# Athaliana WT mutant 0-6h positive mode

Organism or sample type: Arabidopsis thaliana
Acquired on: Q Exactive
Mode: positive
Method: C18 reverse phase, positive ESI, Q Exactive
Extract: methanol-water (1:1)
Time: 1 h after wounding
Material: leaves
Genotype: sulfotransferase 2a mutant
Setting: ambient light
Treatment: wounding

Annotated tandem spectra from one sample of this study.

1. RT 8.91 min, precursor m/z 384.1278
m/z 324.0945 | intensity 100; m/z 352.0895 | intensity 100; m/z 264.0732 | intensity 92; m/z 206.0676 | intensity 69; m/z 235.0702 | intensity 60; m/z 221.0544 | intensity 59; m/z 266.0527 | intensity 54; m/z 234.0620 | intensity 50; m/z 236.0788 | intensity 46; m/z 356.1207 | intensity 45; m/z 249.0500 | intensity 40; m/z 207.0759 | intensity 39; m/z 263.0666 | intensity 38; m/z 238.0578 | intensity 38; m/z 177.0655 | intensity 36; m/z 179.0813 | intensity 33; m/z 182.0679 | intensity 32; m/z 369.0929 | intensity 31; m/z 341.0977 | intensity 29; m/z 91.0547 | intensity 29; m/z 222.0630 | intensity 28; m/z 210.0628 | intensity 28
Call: No annotation.

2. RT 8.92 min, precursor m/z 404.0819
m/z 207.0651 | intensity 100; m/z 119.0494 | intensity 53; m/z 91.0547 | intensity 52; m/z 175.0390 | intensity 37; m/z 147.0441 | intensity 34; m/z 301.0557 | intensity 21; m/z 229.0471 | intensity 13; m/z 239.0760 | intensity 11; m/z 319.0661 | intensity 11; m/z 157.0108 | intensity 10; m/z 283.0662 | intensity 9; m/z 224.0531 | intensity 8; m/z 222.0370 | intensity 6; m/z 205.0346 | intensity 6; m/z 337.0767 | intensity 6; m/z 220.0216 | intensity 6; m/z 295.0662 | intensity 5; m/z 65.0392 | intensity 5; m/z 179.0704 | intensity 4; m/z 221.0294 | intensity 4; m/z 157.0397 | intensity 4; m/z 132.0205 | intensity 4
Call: Level 4: C15H18NO12+.
Assigned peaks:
- 337.0767 C12H17O11+ loss of C3HNO
- 319.0661 C12H15O10+ loss of C3H3NO2
- 301.0557 C12H13O9+
- 295.0662 C10H15O10+
- 283.0662 C9H15O10+
- 221.0294 C7H9O8+
- 207.0651 C11H11O4+
- 205.0346 C7H9O7+
- 179.0704 C10H11O3+
- 175.0390 C10H7O3+
- 147.0441 C9H7O2+
- 119.0494 C8H7O+
- 91.0547 C7H7+
- 65.0392 C5H5+

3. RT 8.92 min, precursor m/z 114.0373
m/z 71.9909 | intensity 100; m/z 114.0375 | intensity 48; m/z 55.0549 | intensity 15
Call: The ion is C5H8NS+. May be an in-source fragment. Confidence 1.00.
Assigned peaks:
- 114.0375 C5H8NS+ precursor
- 71.9909 C2H2NS+ loss of C3H6
- 55.0549 C4H7+ loss of CHNS

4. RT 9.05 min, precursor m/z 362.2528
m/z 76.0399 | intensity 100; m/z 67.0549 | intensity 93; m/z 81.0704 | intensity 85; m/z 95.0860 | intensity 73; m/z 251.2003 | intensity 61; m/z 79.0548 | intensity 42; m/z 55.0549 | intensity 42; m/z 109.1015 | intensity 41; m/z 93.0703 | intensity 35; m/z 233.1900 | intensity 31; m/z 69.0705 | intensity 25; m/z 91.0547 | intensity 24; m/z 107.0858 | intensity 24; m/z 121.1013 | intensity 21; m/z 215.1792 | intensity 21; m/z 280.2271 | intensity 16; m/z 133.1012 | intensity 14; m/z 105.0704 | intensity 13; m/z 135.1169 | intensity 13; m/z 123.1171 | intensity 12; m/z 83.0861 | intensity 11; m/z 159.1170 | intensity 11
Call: C18H36NO6+; most likely C18H35NO6 as [M+H]+. No structure assigned. Class: Carboxylic acids and derivatives. Confidence 0.96.
Assigned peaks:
- 280.2271 C17H30NO2+ loss of CH6O4
- 251.2003 C16H27O2+
- 233.1900 C16H25O+
- 215.1792 C16H23+
- 159.1170 C12H15+
- 135.1169 C10H15+
- 133.1012 C10H13+
- 123.1171 C9H15+
- 121.1013 C9H13+
- 109.1015 C8H13+
- 107.0858 C8H11+
- 105.0704 C8H9+
- 95.0860 C7H11+
- 93.0703 C7H9+
- 91.0547 C7H7+
- 83.0861 C6H11+
- 81.0704 C6H9+
- 79.0548 C6H7+
- 76.0399 C2H6NO2+
- 69.0705 C5H9+
- 67.0549 C5H7+
- 55.0549 C4H7+
Ranked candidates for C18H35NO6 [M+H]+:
- O=C(O)CNC(=O)CCCCCCCC(O)C(O)CCCCCCO (in silico), p=0.16
- none of these, p=0.84

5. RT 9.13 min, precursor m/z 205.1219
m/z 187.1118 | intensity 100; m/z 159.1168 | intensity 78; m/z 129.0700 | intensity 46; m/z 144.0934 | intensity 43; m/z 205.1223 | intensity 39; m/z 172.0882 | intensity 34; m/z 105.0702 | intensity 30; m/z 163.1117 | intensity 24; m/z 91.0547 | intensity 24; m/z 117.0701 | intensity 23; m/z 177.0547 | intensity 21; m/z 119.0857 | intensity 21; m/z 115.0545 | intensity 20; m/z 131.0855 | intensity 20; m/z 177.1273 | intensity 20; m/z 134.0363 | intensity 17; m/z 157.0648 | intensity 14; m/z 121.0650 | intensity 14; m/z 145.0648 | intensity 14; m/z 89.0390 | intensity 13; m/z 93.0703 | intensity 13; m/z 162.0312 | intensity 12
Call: The ion is C13H17O2+. Confidence 0.99.
Assigned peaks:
- 205.1223 C13H17O2+ precursor
- 187.1118 C13H15O+ loss of H2O
- 177.1273 C12H17O+ loss of CO
- 172.0882 C12H12O+•
- 163.1117 C11H15O+ loss of C2H2O
- 159.1168 C12H15+ loss of CH2O2
- 157.0648 C11H9O+ loss of C2H8O
- 145.0648 C10H9O+ loss of C3H8O
- 144.0934 C11H12+•
- 134.0363 C8H6O2+•
- 131.0855 C10H11+ loss of C3H6O2
- 129.0700 C10H9+ loss of C3H8O2
- 121.0650 C8H9O+ loss of C5H8O
- 119.0857 C9H11+ loss of C4H6O2
- 117.0701 C9H9+ loss of C4H8O2
- 115.0545 C9H7+ loss of C4H10O2
- 105.0702 C8H9+
- 93.0703 C7H9+
- 91.0547 C7H7+
- 89.0390 C7H5+

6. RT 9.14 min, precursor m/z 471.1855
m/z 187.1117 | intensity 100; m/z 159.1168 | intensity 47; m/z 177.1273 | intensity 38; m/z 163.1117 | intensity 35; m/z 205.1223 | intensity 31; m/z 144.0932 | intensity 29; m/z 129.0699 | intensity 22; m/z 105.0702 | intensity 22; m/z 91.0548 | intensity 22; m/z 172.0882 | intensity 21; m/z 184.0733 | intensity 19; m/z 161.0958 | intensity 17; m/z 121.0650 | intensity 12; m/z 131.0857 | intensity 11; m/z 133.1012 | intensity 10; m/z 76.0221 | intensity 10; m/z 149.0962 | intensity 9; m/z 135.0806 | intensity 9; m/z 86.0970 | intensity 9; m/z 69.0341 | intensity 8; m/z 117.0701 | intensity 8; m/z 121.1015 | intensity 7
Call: The ion is C22H31O11+. Confidence 0.90.
Assigned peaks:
- 205.1223 C13H17O2+
- 187.1117 C13H15O+
- 184.0733 C9H12O4+•
- 177.1273 C12H17O+
- 172.0882 C12H12O+•
- 163.1117 C11H15O+
- 161.0958 C11H13O+
- 159.1168 C12H15+
- 149.0962 C10H13O+
- 144.0932 C11H12+•
- 135.0806 C9H11O+
- 133.1012 C10H13+
- 131.0857 C10H11+
- 129.0699 C10H9+
- 121.1015 C9H13+
- 121.0650 C8H9O+
- 117.0701 C9H9+
- 105.0702 C8H9+
- 91.0548 C7H7+
- 69.0341 C4H5O+

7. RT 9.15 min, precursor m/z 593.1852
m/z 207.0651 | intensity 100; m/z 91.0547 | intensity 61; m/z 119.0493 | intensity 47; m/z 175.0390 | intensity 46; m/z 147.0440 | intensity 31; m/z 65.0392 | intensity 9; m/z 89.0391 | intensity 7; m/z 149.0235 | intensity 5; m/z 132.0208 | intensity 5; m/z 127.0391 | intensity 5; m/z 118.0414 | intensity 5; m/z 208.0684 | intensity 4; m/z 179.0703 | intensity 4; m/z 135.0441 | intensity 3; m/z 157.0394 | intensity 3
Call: The ion is C28H33O14+. Confidence 1.00.
Assigned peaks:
- 207.0651 C11H11O4+
- 179.0703 C10H11O3+
- 175.0390 C10H7O3+
- 149.0235 C8H5O3+
- 147.0440 C9H7O2+
- 127.0391 C6H7O3+
- 119.0493 C8H7O+
- 91.0547 C7H7+
- 89.0391 C7H5+
- 65.0392 C5H5+

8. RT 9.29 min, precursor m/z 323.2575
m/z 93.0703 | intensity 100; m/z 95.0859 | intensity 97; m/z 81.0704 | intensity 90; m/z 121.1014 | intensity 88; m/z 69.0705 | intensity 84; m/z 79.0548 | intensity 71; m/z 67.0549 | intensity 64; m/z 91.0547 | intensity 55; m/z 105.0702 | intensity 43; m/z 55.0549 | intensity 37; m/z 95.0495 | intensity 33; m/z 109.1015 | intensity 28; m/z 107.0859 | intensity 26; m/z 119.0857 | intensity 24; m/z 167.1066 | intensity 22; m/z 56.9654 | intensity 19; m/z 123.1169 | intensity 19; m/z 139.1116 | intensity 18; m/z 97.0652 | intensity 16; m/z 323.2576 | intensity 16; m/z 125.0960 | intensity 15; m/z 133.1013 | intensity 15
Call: The ion is C20H35O3+. Confidence 1.00.
Assigned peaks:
- 323.2576 C20H35O3+ precursor
- 167.1066 C10H15O2+
- 139.1116 C9H15O+
- 133.1013 C10H13+
- 125.0960 C8H13O+
- 123.1169 C9H15+
- 121.1014 C9H13+
- 119.0857 C9H11+
- 109.1015 C8H13+
- 107.0859 C8H11+
- 105.0702 C8H9+
- 97.0652 C6H9O+
- 95.0859 C7H11+
- 95.0495 C6H7O+
- 93.0703 C7H9+
- 91.0547 C7H7+
- 81.0704 C6H9+
- 79.0548 C6H7+
- 69.0705 C5H9+
- 67.0549 C5H7+
- 55.0549 C4H7+

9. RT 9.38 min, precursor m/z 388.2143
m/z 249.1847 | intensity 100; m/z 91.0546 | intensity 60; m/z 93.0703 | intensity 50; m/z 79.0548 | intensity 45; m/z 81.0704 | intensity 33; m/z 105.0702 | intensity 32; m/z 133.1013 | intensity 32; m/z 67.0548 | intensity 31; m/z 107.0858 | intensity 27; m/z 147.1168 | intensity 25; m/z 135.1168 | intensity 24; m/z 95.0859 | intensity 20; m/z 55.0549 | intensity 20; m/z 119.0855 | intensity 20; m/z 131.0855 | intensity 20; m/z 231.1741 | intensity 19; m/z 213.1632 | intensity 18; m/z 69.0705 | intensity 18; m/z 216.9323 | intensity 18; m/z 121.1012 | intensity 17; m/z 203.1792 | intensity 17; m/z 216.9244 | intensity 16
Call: The ion is C19H34NO5S+. Confidence 0.95.
Assigned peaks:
- 249.1847 C16H25O2+
- 231.1741 C16H23O+
- 203.1792 C15H23+
- 147.1168 C11H15+
- 135.1168 C10H15+
- 133.1013 C10H13+
- 131.0855 C10H11+
- 121.1012 C9H13+
- 119.0855 C9H11+
- 107.0858 C8H11+
- 105.0702 C8H9+
- 95.0859 C7H11+
- 93.0703 C7H9+
- 91.0546 C7H7+
- 81.0704 C6H9+
- 79.0548 C6H7+
- 69.0705 C5H9+
- 67.0548 C5H7+
- 55.0549 C4H7+

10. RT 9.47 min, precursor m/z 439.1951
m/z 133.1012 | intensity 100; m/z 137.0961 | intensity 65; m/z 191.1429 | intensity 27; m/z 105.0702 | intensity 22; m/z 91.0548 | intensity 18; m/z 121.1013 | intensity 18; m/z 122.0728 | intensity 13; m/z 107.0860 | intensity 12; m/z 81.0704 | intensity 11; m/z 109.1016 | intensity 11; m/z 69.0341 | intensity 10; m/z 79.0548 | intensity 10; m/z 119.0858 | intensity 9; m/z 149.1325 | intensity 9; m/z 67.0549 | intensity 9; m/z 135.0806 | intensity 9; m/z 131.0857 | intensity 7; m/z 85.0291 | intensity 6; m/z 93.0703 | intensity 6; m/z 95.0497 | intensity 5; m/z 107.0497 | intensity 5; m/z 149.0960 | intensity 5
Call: The ion is C22H31O9+. Confidence 0.94.
Assigned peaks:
- 191.1429 C13H19O+
- 149.1325 C11H17+
- 149.0960 C10H13O+
- 137.0961 C9H13O+
- 135.0806 C9H11O+
- 133.1012 C10H13+
- 131.0857 C10H11+
- 122.0728 C8H10O+•
- 121.1013 C9H13+
- 119.0858 C9H11+
- 109.1016 C8H13+
- 107.0860 C8H11+
- 107.0497 C7H7O+
- 105.0702 C8H9+
- 95.0497 C6H7O+
- 93.0703 C7H9+
- 91.0548 C7H7+
- 85.0291 C4H5O2+
- 81.0704 C6H9+
- 79.0548 C6H7+
- 69.0341 C4H5O+
- 67.0549 C5H7+

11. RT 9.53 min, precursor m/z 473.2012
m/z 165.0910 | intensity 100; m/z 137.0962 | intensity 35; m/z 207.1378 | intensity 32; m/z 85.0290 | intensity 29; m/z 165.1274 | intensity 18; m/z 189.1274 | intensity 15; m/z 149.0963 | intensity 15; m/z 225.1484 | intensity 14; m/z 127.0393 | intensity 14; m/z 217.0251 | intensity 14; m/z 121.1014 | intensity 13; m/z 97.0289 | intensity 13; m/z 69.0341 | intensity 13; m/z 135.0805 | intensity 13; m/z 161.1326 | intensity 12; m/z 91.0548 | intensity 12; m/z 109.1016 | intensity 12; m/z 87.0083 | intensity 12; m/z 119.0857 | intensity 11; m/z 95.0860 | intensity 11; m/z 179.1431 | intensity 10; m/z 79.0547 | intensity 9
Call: C22H33O11+; most likely C22H32O11 as [M+H]+. No structure assigned. Confidence 0.84.
Assigned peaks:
- 225.1484 C13H21O3+
- 207.1378 C13H19O2+
- 189.1274 C13H17O+
- 179.1431 C12H19O+
- 165.1274 C11H17O+
- 165.0910 C10H13O2+
- 161.1326 C12H17+
- 149.0963 C10H13O+
- 137.0962 C9H13O+
- 135.0805 C9H11O+
- 127.0393 C6H7O3+
- 121.1014 C9H13+
- 119.0857 C9H11+
- 109.1016 C8H13+
- 97.0289 C5H5O2+
- 95.0860 C7H11+
- 91.0548 C7H7+
- 87.0083 C3H3O3+
- 85.0290 C4H5O2+
- 79.0547 C6H7+
- 69.0341 C4H5O+

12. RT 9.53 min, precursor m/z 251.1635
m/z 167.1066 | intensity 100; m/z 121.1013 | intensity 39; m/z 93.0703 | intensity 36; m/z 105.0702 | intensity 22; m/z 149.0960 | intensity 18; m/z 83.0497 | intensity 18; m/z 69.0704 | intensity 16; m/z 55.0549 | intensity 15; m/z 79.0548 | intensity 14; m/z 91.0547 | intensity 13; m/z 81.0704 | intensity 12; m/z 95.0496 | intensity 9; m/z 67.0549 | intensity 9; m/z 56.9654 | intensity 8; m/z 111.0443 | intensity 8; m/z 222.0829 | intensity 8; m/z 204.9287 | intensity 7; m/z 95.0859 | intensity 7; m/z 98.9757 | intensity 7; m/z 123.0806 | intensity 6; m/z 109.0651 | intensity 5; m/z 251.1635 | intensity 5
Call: The ion is C15H23O3+. Confidence 1.00.
Assigned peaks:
- 251.1635 C15H23O3+ precursor
- 167.1066 C10H15O2+ loss of C5H8O
- 149.0960 C10H13O+
- 123.0806 C8H11O+
- 121.1013 C9H13+
- 111.0443 C6H7O2+
- 109.0651 C7H9O+
- 105.0702 C8H9+
- 95.0859 C7H11+
- 95.0496 C6H7O+
- 93.0703 C7H9+
- 91.0547 C7H7+
- 83.0497 C5H7O+
- 81.0704 C6H9+
- 79.0548 C6H7+
- 69.0704 C5H9+
- 67.0549 C5H7+
- 55.0549 C4H7+

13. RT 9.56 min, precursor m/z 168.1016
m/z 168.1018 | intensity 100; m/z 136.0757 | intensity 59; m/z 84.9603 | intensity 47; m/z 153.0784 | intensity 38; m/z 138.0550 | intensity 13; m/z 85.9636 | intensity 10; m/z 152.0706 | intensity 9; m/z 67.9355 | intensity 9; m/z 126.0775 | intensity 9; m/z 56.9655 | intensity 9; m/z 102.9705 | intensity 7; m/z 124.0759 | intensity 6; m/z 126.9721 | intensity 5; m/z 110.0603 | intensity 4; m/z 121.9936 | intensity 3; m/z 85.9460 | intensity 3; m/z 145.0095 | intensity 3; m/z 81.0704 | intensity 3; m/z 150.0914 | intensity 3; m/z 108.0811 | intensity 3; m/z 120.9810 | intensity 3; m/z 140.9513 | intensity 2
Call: The ion is C9H14NO2+. Confidence 0.99.
Assigned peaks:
- 168.1018 C9H14NO2+ precursor
- 153.0784 C8H11NO2+•
- 152.0706 C8H10NO2+ loss of CH4
- 150.0914 C9H12NO+ loss of H2O
- 138.0550 C7H8NO2+ loss of C2H6
- 136.0757 C8H10NO+ loss of CH4O
- 124.0759 C7H10NO+ loss of C2H4O
- 110.0603 C6H8NO+ loss of C3H6O
- 108.0811 C7H10N+ loss of C2H4O2
- 81.0704 C6H9+ loss of C3H5NO2

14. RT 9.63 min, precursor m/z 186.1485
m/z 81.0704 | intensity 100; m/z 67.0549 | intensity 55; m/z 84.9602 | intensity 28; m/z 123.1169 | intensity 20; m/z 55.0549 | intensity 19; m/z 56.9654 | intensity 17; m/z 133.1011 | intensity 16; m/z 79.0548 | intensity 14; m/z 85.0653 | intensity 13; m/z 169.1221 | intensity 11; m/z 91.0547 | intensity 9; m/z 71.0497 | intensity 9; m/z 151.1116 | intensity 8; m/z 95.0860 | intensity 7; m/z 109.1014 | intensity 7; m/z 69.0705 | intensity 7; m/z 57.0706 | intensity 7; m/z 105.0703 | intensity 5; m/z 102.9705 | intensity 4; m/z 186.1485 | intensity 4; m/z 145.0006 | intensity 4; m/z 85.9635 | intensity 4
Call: The ion is C10H20NO2+. Confidence 1.00.
Assigned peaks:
- 186.1485 C10H20NO2+ precursor
- 169.1221 C10H17O2+ loss of NH3
- 151.1116 C10H15O+ loss of H2O + NH3
- 133.1011 C10H13+ loss of 2 H2O + NH3
- 123.1169 C9H15+ loss of CH5NO2
- 109.1014 C8H13+ loss of C2H7NO2
- 105.0703 C8H9+ loss of C2H11NO2
- 95.0860 C7H11+ loss of C3H9NO2
- 91.0547 C7H7+ loss of C3H13NO2
- 85.0653 C5H9O+
- 81.0704 C6H9+
- 79.0548 C6H7+
- 71.0497 C4H7O+
- 69.0705 C5H9+
- 67.0549 C5H7+
- 57.0706 C4H9+
- 55.0549 C4H7+

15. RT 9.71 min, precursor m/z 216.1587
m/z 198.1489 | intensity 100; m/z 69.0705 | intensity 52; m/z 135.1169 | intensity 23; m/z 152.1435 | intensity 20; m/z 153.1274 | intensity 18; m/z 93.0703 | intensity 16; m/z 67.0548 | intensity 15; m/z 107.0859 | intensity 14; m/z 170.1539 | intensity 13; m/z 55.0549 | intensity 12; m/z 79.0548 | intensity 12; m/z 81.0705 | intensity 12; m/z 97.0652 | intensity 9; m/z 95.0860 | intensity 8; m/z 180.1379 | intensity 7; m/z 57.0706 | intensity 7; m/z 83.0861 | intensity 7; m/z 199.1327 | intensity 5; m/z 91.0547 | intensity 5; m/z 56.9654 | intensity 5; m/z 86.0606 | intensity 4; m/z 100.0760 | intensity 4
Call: C11H22NO3+; most likely C11H21NO3 as [M+H]+. No structure assigned. Confidence 0.96.
Assigned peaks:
- 199.1327 C11H19O3+ loss of NH3
- 198.1489 C11H20NO2+ loss of H2O
- 180.1379 C11H18NO+ loss of 2 H2O
- 170.1539 C10H20NO+ loss of CH2O2
- 153.1274 C10H17O+ loss of CH5NO2
- 152.1435 C10H18N+ loss of CH2O2 + H2O
- 135.1169 C10H15+ loss of CH7NO3
- 107.0859 C8H11+
- 97.0652 C6H9O+
- 95.0860 C7H11+
- 93.0703 C7H9+
- 91.0547 C7H7+
- 83.0861 C6H11+
- 81.0705 C6H9+
- 79.0548 C6H7+
- 69.0705 C5H9+
- 67.0548 C5H7+
- 57.0706 C4H9+
- 55.0549 C4H7+
Ranked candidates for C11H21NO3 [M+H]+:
- 11-amino-11-oxoundecanoic acid, NC(=O)CCCCCCCCCC(=O)O (in silico), p=0.12
- none of these, p=0.88

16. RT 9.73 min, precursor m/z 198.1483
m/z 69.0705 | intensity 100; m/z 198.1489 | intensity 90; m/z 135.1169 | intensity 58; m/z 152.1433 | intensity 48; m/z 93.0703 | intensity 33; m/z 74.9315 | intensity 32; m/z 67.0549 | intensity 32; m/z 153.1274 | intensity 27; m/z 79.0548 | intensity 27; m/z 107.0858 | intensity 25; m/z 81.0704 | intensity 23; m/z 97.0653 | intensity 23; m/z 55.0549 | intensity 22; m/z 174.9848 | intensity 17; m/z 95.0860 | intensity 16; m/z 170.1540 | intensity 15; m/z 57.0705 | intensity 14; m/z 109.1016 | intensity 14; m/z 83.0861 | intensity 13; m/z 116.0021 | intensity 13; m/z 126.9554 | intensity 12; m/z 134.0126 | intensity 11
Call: The ion is C11H20NO2+. Confidence 1.00. May be an in-source fragment of 15.
Assigned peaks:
- 198.1489 C11H20NO2+ precursor
- 170.1540 C10H20NO+ loss of CO
- 153.1274 C10H17O+ loss of CH3NO
- 152.1433 C10H18N+ loss of CH2O2
- 135.1169 C10H15+ loss of CH5NO2
- 109.1016 C8H13+ loss of C3H7NO2
- 107.0858 C8H11+ loss of C3H9NO2
- 97.0653 C6H9O+
- 95.0860 C7H11+
- 93.0703 C7H9+
- 83.0861 C6H11+
- 81.0704 C6H9+
- 79.0548 C6H7+
- 69.0705 C5H9+
- 67.0549 C5H7+
- 57.0705 C4H9+
- 55.0549 C4H7+

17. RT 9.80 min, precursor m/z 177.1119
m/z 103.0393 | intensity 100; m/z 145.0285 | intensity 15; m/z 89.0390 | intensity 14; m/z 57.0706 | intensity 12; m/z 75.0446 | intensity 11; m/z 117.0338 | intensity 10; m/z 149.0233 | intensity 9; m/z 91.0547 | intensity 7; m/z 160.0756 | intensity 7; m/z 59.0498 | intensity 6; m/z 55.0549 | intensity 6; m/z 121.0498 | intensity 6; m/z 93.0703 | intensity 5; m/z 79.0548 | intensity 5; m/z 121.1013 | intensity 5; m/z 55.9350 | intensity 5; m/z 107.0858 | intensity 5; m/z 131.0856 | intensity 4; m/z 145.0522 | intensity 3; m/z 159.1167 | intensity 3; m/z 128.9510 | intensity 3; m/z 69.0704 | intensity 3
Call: C8H17O4+; most likely C8H16O4 as [M+H]+. No structure assigned. Confidence 0.92.
Assigned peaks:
- 121.0498 C4H9O4+ loss of C4H8
- 103.0393 C4H7O3+ loss of C4H10O
- 93.0703 C7H9+ loss of CH8O4
- 91.0547 C7H7+ loss of CH10O4
- 89.0390 C7H5+ loss of CH12O4
- 79.0548 C6H7+ loss of C2H10O4
- 75.0446 C3H7O2+
- 59.0498 C3H7O+
- 57.0706 C4H9+
- 55.0549 C4H7+
Ranked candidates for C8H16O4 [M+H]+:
- (2-butoxyethoxy)acetic acid, CCCCOCCOCC(=O)O, p=0.06
- Ethyl diethoxyacetate, CCOC(=O)C(OCC)OCC, p=0.04
- CC(CO)CC1OCC(O)CO1 (in silico), p=0.04
- none of these, p=0.86

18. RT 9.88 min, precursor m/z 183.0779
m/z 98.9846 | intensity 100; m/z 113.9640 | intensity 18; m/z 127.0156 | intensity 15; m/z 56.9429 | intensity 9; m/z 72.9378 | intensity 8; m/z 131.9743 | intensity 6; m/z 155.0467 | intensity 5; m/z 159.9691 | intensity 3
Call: [M+H]+ of C6H15O4P: Triethyl phosphate, CCOP(=O)(OCC)OCC. Class: Organic phosphoric acids and derivatives. Confidence 0.96.
Assigned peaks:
- 155.0467 C4H12O4P+ loss of C2H4
- 127.0156 C2H8O4P+ loss of C4H8
- 98.9846 H4O4P+ loss of C6H12
Ranked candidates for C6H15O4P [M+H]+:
- Triethyl phosphate, CCOP(=O)(OCC)OCC, p=0.96
- none of these, p=0.04

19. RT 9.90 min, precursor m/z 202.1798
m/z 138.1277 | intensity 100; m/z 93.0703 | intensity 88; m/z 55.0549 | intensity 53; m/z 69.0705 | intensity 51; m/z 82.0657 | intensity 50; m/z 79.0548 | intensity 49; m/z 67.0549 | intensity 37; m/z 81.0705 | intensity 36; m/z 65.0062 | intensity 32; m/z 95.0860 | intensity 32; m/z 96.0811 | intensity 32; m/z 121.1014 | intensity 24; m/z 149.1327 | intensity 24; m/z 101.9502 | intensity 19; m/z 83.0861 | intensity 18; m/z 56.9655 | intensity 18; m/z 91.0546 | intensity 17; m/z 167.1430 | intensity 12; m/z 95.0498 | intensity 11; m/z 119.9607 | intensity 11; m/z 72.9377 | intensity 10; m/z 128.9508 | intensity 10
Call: The ion is C11H24NO2+. Confidence 0.99.
Assigned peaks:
- 167.1430 C11H19O+ loss of H2O + NH3
- 149.1327 C11H17+ loss of 2 H2O + NH3
- 138.1277 C9H16N+ loss of C2H8O2
- 121.1014 C9H13+ loss of C2H11NO2
- 96.0811 C6H10N+
- 95.0860 C7H11+
- 95.0498 C6H7O+
- 93.0703 C7H9+
- 91.0546 C7H7+
- 83.0861 C6H11+
- 82.0657 C5H8N+
- 81.0705 C6H9+
- 79.0548 C6H7+
- 69.0705 C5H9+
- 67.0549 C5H7+
- 55.0549 C4H7+

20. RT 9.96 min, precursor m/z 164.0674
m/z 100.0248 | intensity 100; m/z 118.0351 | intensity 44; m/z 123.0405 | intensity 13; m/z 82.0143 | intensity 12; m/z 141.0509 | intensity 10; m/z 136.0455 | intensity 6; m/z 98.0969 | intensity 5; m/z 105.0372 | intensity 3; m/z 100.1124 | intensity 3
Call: No confident match or formula.

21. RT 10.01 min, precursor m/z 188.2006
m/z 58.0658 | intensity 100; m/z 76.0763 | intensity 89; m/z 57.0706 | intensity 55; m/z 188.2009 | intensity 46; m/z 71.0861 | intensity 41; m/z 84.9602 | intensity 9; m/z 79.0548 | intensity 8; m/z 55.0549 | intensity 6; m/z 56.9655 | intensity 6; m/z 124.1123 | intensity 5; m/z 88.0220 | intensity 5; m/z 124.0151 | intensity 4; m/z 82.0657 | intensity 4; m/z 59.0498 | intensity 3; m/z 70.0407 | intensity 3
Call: C11H26NO+; most likely C11H25NO as [M+H]+. No structure assigned. Confidence 0.99.
Assigned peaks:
- 188.2009 C11H26NO+ precursor
- 76.0763 C3H10NO+
- 71.0861 C5H11+
- 58.0658 C3H8N+
- 57.0706 C4H9+
- 55.0549 C4H7+
Ranked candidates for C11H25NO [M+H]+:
- CCCCC(CC)COCCCN, p=0.30
- 3-(octan-3-ylamino)propan-1-ol, CCCCCC(CC)NCCCO, p=0.07
- CCCCCC(CC)NCC(C)O (in silico), p=0.06
- none of these, p=0.57

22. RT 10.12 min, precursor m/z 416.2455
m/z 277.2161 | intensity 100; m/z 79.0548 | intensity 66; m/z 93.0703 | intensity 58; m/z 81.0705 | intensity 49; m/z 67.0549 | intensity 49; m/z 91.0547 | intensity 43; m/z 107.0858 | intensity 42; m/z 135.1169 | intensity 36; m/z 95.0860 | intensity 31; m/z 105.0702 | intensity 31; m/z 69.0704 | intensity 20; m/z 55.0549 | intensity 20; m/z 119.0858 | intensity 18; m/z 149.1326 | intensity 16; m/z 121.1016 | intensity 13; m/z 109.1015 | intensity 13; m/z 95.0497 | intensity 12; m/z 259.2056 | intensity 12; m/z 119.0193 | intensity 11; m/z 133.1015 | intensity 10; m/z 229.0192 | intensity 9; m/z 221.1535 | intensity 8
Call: The ion is C21H38NO5S+. Confidence 0.97.
Assigned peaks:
- 277.2161 C18H29O2+
- 259.2056 C18H27O+
- 221.1535 C14H21O2+
- 149.1326 C11H17+
- 135.1169 C10H15+
- 133.1015 C10H13+
- 121.1016 C9H13+
- 119.0858 C9H11+
- 109.1015 C8H13+
- 107.0858 C8H11+
- 105.0702 C8H9+
- 95.0860 C7H11+
- 95.0497 C6H7O+
- 93.0703 C7H9+
- 91.0547 C7H7+
- 81.0705 C6H9+
- 79.0548 C6H7+
- 69.0704 C5H9+
- 67.0549 C5H7+
- 55.0549 C4H7+

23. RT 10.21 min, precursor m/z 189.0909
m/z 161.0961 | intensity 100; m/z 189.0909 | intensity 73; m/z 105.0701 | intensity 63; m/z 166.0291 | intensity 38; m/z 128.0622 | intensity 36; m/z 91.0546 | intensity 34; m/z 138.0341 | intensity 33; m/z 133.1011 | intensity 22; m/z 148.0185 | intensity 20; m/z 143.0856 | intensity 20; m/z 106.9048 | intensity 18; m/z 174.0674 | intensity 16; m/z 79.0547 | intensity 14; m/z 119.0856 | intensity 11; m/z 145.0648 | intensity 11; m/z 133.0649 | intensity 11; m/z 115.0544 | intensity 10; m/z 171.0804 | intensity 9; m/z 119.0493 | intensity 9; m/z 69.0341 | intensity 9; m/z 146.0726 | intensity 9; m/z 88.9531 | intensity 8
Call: The ion is C12H13O2+. Confidence 1.00.
Assigned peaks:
- 189.0909 C12H13O2+ precursor
- 174.0674 C11H10O2+•
- 171.0804 C12H11O+ loss of H2O
- 161.0961 C11H13O+ loss of CO
- 145.0648 C10H9O+ loss of C2H4O
- 143.0856 C11H11+ loss of CH2O2
- 133.1011 C10H13+ loss of C2O2
- 133.0649 C9H9O+ loss of C3H4O
- 128.0622 C10H8+•
- 119.0856 C9H11+ loss of C3H2O2
- 119.0493 C8H7O+ loss of C4H6O
- 115.0544 C9H7+ loss of C3H6O2
- 105.0701 C8H9+ loss of C4H4O2
- 91.0546 C7H7+ loss of C5H6O2
- 79.0547 C6H7+
- 69.0341 C4H5O+

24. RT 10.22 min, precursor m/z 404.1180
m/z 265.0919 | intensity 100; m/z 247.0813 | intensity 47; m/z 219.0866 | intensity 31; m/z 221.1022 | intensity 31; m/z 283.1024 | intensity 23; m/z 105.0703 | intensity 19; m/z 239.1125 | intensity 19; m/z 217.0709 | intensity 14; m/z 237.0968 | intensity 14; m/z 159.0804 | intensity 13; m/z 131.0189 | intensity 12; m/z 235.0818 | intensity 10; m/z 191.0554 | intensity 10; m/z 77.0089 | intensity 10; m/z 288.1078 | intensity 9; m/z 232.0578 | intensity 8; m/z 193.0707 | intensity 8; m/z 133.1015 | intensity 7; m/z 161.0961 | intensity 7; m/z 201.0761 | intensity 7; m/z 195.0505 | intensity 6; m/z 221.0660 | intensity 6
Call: Level 4: C16H22NO11+.
Assigned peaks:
- 288.1078 C12H18NO7+
- 283.1024 C10H19O9+
- 265.0919 C10H17O8+
- 247.0813 C10H15O7+
- 237.0968 C9H17O7+
- 235.0818 C9H15O7+
- 221.1022 C9H17O6+
- 221.0660 C8H13O7+
- 219.0866 C9H15O6+
- 217.0709 C9H13O6+
- 201.0761 C9H13O5+
- 195.0505 C6H11O7+
- 193.0707 C7H13O6+
- 191.0554 C7H11O6+
- 161.0961 C11H13O+
- 159.0804 C11H11O+
- 133.1015 C10H13+
- 105.0703 C8H9+

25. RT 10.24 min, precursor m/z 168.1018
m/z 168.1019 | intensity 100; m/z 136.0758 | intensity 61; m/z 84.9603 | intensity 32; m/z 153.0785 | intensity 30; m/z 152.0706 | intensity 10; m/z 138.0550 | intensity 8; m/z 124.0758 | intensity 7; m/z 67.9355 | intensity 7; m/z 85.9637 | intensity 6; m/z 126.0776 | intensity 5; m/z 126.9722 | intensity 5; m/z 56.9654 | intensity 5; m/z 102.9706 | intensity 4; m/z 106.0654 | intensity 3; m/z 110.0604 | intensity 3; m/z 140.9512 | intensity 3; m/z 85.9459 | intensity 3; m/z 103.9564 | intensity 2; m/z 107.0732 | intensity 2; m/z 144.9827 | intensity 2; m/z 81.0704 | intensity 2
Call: The ion is C9H14NO2+. Confidence 0.99.
Assigned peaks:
- 168.1019 C9H14NO2+ precursor
- 153.0785 C8H11NO2+•
- 152.0706 C8H10NO2+ loss of CH4
- 138.0550 C7H8NO2+ loss of C2H6
- 136.0758 C8H10NO+ loss of CH4O
- 124.0758 C7H10NO+ loss of C2H4O
- 110.0604 C6H8NO+ loss of C3H6O
- 106.0654 C7H8N+ loss of C2H6O2
